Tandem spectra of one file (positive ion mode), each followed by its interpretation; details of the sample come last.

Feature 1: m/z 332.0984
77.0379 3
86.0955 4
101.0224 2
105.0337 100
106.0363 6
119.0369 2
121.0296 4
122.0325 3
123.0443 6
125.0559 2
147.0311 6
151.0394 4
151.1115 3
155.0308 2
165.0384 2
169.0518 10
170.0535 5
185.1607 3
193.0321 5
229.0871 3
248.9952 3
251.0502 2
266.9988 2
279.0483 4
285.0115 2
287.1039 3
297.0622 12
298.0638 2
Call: C13H18NO9+; most likely C13H14O9 as [M+NH4]+. No structure assigned. Retention 74 s.
Peak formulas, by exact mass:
  m/z 169.0518 C11H7NO+•
  m/z 151.0394 C8H7O3+
  m/z 123.0443 C7H7O2+
  m/z 105.0337 C7H5O+
Structure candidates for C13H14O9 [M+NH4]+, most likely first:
  50% 2-benzoyloxy-3,4,5-trihydroxyhexanedioic acid, O=C(OC(C(=O)O)C(O)C(O)C(O)C(=O)O)c1ccccc1
  4% O=C(OC(C(O)C(=O)O)C(O)C(O)C(=O)O)c1ccccc1 (in silico)
  46% not listed

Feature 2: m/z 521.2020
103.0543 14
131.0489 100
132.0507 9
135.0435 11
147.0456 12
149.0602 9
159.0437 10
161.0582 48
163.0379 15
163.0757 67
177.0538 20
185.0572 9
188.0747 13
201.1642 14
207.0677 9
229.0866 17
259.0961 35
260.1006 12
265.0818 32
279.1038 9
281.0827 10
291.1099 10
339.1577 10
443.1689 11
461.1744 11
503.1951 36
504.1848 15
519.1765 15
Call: The ion is C26H33O11+. Retention 103 s.
Peak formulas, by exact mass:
  m/z 443.1689 C24H27O8+
  m/z 339.1577 C21H23O4+
  m/z 259.0961 C15H15O4+
  m/z 229.0866 C14H13O3+
  m/z 201.1642 C15H21+
  m/z 177.0538 C10H9O3+
  m/z 163.0757 C10H11O2+
  m/z 163.0379 C9H7O3+
  m/z 159.0437 C10H7O2+
  m/z 149.0602 C9H9O2+
  m/z 135.0435 C8H7O2+
  m/z 131.0489 C9H7O+
  m/z 103.0543 C8H7+

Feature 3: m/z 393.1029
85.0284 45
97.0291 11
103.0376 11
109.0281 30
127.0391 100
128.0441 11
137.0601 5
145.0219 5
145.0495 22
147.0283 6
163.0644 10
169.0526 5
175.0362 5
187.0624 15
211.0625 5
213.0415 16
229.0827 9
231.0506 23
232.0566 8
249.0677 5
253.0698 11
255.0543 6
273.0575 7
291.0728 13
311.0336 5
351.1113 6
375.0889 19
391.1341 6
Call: The ion is C15H21O12+. Retention 107 s.
Peak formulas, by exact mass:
  m/z 253.0698 C12H13O6+
  m/z 231.0506 C9H11O7+
  m/z 147.0283 C5H7O5+
  m/z 145.0495 C6H9O4+
  m/z 137.0601 C8H9O2+
  m/z 127.0391 C6H7O3+
  m/z 109.0281 C6H5O2+
  m/z 97.0291 C5H5O2+
  m/z 85.0284 C4H5O2+

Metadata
Species: Citrus sinensis
Mass spectrometer: maXis 4G
Preparation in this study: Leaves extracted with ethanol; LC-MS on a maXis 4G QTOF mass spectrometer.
Method: maXis 4G LC-MS
Material: leaf
Extract: ethanol
Title: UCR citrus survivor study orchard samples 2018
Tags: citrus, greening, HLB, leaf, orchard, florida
